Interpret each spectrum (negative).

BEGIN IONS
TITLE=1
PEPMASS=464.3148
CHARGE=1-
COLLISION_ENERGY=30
464.3156 999 C23H47NO6P- precursor
196.0380 597 C5H11NO5P-
267.2697 277 C18H35O- (loss of C5H12NO5P)
140.0117 207 C2H7NO4P-
78.9589 134 O3P-
403.2618 119 C21H40O5P- (loss of C2H7NO)
152.9958 25 C3H6O5P-
END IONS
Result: Ion formula C23H47NO6P-; adduct and structure open. (p = 1.00). Observed at 5.9 min.

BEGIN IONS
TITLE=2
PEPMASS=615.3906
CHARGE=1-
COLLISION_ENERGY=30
597.3793 999 C36H53O7- (loss of H2O)
555.3690 542 C34H51O6- (loss of C2H4O2)
287.0927 243 C16H15O5-
615.3927 175 C36H55O8- precursor
409.7103 126
343.9345 89
565.0194 86
323.9302 82
226.8439 82
100.8702 79
END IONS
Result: Ion formula C36H55O8-; adduct and structure open. (p = 0.98). Observed at 6.1 min.

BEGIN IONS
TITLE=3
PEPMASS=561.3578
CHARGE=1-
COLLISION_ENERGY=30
277.1227 999
217.1196 174 C9H17N2O4-
255.2328 152 C16H31O2-
146.0818 130 C6H12NO3-
130.0330 102 C5H8NOS-
128.0714 67 C6H10NO2-
86.9298 59
336.6595 58
492.2115 55
265.9053 55
327.9071 54
80.9917 53
528.7748 53
94.8971 51
149.0662 46
END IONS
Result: Ion formula C28H53N2O7S-; adduct and structure open. (p = 0.91). Observed at 6.4 min.

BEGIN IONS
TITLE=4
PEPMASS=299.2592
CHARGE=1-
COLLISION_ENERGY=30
253.2538 999 C17H33O- (loss of CH2O2)
299.2594 782 C18H35O3- precursor
94.9248 46
END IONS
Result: Ion formula C18H35O3-; adduct and structure open. Class: Fatty Acyls. (p = 1.00). Observed at 6.9 min.

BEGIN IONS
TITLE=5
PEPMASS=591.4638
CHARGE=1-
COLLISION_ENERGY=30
295.2278 999 C18H31O3-
311.2227 852 C18H31O4-
591.4595 670 C36H63O6- precursor
465.3049 570
279.2325 537 C18H31O2-
100.9333 255
171.1030 245 C9H15O3-
293.2121 228 C18H29O3-
277.2177 195 C18H29O2-
523.2657 160
112.9850 160
573.4462 159
328.7879 146
524.6528 117
126.9043 116
433.1985 111
102.9241 110
89.8749 107
END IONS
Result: Ion formula C36H63O6-; adduct and structure open. (p = 0.98). Observed at 7.0 min.

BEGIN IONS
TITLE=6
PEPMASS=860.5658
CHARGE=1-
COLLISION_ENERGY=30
313.2389 999 C18H33O4-
279.2326 805 C18H31O2-
800.5432 610 C43H79NO10P- (loss of C2H4O2)
281.2490 293 C18H33O2-
405.7677 223
168.0431 162 C4H11NO4P-
284.7184 159
405.7969 159
741.0434 141
826.7623 133
187.1388 129
328.1370 127
825.0016 125
458.3776 125
158.1269 121
540.2363 119 C23H41O12P-•
103.0222 116
155.8995 106
END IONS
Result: Ion C45H83NO12P-, likely [M+HCOO]- of C44H82NO10P; structure open. Class: Glycerophospholipids. (p = 0.93). Observed at 7.2 min.

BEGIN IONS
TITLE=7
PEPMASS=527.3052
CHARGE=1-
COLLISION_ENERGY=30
527.3052 999 C28H47O7S- precursor
311.2957 413 C20H39O2-
79.9572 20
END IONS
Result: Ion C28H47O7S-, likely [M-H]- of C28H48O7S; structure open. (p = 0.91). Observed at 7.9 min.

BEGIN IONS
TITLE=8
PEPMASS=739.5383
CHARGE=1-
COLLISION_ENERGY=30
457.2812 999 C24H41O8-
475.2905 914 C24H43O9-
295.2272 308 C18H31O3-
739.5358 198 C42H75O10- precursor
281.2479 143 C18H33O2-
313.2388 101 C18H33O4-
459.2954 98 C24H43O8-
475.3252 82 C25H47O8-
407.4693 70
350.2541 66
482.3963 65
596.0223 63
340.9193 62
164.0928 62
END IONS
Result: Ion C42H75O10-, likely [M-H]- of C42H76O10; structure open. (p = 0.93). Observed at 8.2 min.

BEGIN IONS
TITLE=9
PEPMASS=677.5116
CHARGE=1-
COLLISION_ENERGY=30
677.5114 999 C39H69N2O7- precursor
127.0512 442 C5H7N2O2-
255.2329 321 C16H31O2-
145.0616 268 C5H9N2O3-
421.2714 193 C23H37N2O5-
659.5038 77 C39H67N2O6- (loss of H2O)
333.2549 53 C20H33N2O2-
439.2813 51 C23H39N2O6-
551.2972 48
362.8534 47
570.3895 46
240.7537 46
134.0712 43
276.0396 42
109.0400 41 C5H5N2O-
524.4000 41
END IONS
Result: Ion formula probably C39H69N2O7-. Class: Carboxylic acids and derivatives. (p = 0.84). Observed at 8.3 min.

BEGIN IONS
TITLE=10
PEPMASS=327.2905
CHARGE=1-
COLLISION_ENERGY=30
327.2907 999 C20H39O3- precursor
281.2851 951 C19H37O- (loss of CH2O2)
281.2490 140 C18H33O2- (loss of C2H6O)
299.2590 56 C18H35O3- (loss of C2H4)
171.1025 47 C9H15O3- (loss of C11H24)
146.9381 39
279.2693 38 C19H35O- (loss of CH4O2)
END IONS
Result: Ion formula C20H39O3-; adduct and structure open. (p = 1.00). Observed at 8.4 min.

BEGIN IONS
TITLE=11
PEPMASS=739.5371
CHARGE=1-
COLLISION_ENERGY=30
457.2809 999 C24H41O8-
475.2914 669 C24H43O9-
295.2279 426 C18H31O3-
281.2484 211 C18H33O2-
739.5367 149 C42H75O10- precursor
313.2386 134 C18H33O4-
295.2640 81 C19H35O2-
277.2177 76 C18H29O2-
113.0241 57 C5H5O3-
89.0241 47 C3H5O3-
101.0241 43 C4H5O3-
703.5250 40
END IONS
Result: Ion formula C42H75O10-; adduct and structure open. (p = 0.96). Observed at 8.5 min.

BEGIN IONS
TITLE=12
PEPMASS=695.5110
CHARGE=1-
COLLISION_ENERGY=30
439.2706 999 C24H39O7-
279.2327 950 C18H31O2-
457.2823 733 C24H41O8-
295.2280 646 C18H31O3-
695.5117 303 C40H71O9- precursor
313.2381 288 C18H33O4-
413.2535 258 C22H37O7-
255.2326 252 C16H31O2-
431.2643 241 C22H39O8-
411.7230 184
96.9182 164
443.2076 154
354.1926 144
323.1001 138
END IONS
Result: Ion formula probably C40H71O9-. Another ion of the same compound would help confirm this. (p = 0.73). Observed at 8.5 min.

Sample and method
Organism or sample type: Helicoverpa armigera
MS platform: Thermo Fusion Tribrid Orbitrap
This injection: time: late response (48 h); medium: artificial diet; treatment: artificial diet with rCanPI-7 protease inhibitor; method: negative mode; material: whole larvae; chromatography: Reversed phase; ACQUITY UPLC HSS T3 (100 x 2.1mm,1.8um)
Project: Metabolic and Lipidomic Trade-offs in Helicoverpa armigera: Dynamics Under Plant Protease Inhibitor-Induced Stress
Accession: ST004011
